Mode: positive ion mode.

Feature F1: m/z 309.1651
59.0490 <8%>; 81.0337 <11%> <C5H5O+>; 82.0653 <8%> <C5H8N+>; 84.0807 <100%> <C5H10N+>; 96.0444 <6%> <C5H6NO+>; 110.0601 <8%> <C6H8NO+ (C6H17NO6 lost)>; 128.0706 <29%> <C6H10NO2+ (C6H15NO5 lost)>; 130.0863 <20%> <C6H12NO2+ (C6H13NO5 lost)>; 225.1228 <33%> <C11H17N2O3+ (CH8O4 lost)>; 273.1453 <7%>
ID: Level 3: C12H24N2O7 | [M+H]+ | fructosyl-lysine or isomer | NC(CCCCNCC(=O)C(O)C(O)C(O)CO)C(=O)O. Belongs to Organic acids and derivatives / Carboxylic acids and derivatives. It comes off at 872 s. CE 50.

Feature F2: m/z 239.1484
80.8995 <24%>; 89.0597 <100%> <C4H9O2+ (C6H14O4 lost)>; 113.0218 <29%>; 205.1666 <26%>
ID: Ion formula C10H23O6+; adduct and structure open. Confidence 0.95. It comes off at 902 s. CE 50.
Candidates for C10H22O6 [M+H]+, with the chance of each: pentaethylene glycol, OCCOCCOCCOCCOCCO: 48%; not listed: 52%

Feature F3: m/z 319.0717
84.0809 <21%> <C5H10N+>; 94.1148 <11%>; 97.0759 <17%> <C5H9N2+>; 112.0993 <71%>; 122.0031 <14%>; 125.0489 <10%>; 192.0556 <14%>; 221.0952 <100%> <C8H17N2O3S+ (H3PO4 lost)>; 225.7379 <10%>; 319.0723 <19%> <C8H20N2O7PS+ precursor>
ID: Ion C8H20N2O7PS+, likely [M+H]+ of C8H19N2O7PS; structure open. Class: Organic phosphoric acids and derivatives. Confidence 0.95. It comes off at 913 s. CE 50.
Candidates for C8H19N2O7PS [M+H]+, with the chance of each: O=P(O)(O)OCCN1CCN(CCS(=O)(=O)O)CC1 (in silico): 24%; not listed: 76%

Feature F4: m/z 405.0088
69.0333 <6%> <C4H5O+>; 97.0283 <100%> <C5H5O2+>; 113.0347 <6%> <C4H5N2O2+>
ID: Uridine 5'-diphosphate, O=c1ccn(C2OC(COP(=O)(O)OP(=O)(O)O)C(O)C2O)c(=O)[nH]1 or a close isomer (C9H14N2O12P2, [M+H]+). Class: Pyrimidine nucleotides. Confidence 0.95. It comes off at 918 s. CE 50.

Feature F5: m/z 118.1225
46.0315 <8%>; 55.0542 <20%> <C4H7+ (C2H9NO lost)>; 58.0652 <27%> <C3H8N+ (C3H8O lost)>; 59.0728 <58%>; 72.0807 <100%> <C4H10N+ (C2H6O lost)>; 100.1123 <9%> <C6H14N+ (H2O lost)>; 118.1222 <22%> <C6H16NO+ precursor>
ID: Ion formula C6H16NO+; adduct and structure open. Class: Organonitrogen compounds. Confidence 1.00. It comes off at 1061 s. CE 50.
Candidates for C6H16NO [M]+, with the chance of each: 2-methylcholine, CC(O)C[N+](C)(C)C: 10%; not listed: 90%

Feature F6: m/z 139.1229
42.0340 <3%> <C2H4N+ (C6H11N lost)>; 59.0006 <3%>; 70.0653 <5%> <C4H8N+ (C4H7N lost)>; 92.1108 <7%>; 97.0760 <5%> <C5H9N2+ (C3H6 lost)>; 98.0967 <12%> <C6H12N+ (C2H3N lost)>; 111.0918 <9%> <C6H11N2+ (C2H4 lost)>; 124.0996 <4%>; 139.1230 <100%> <C8H15N2+ precursor>
ID: Ion formula C8H15N2+; adduct and structure open. Confidence 1.00. It comes off at 1064 s. CE 50.

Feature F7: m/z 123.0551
76.0939 <5%>; 80.0494 <21%> <C5H6N+ (HNCO lost)>; 96.0445 <3%> <C5H6NO+ (HCN lost)>; 106.1125 <2%>; 123.0551 <100%> <C6H7N2O+ precursor>
ID: Ion C6H7N2O+, likely [M+H]+ of C6H6N2O; structure open. Confidence 0.94. It comes off at 1105 s. CE 50.
Candidates for C6H6N2O [M+H]+, with the chance of each: Nicotinamide, NC(=O)c1cccnc1: 49%; Isonicotinamide, NC(=O)c1ccncc1: 28%; not listed: 23%

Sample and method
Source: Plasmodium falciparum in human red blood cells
Mass spectrometer: Thermo Orbitrap Exploris 240
Material: red blood cells
Strain: PfD7-GFP
Dose: 41 µM
Health: infected
Time: 12 h
Run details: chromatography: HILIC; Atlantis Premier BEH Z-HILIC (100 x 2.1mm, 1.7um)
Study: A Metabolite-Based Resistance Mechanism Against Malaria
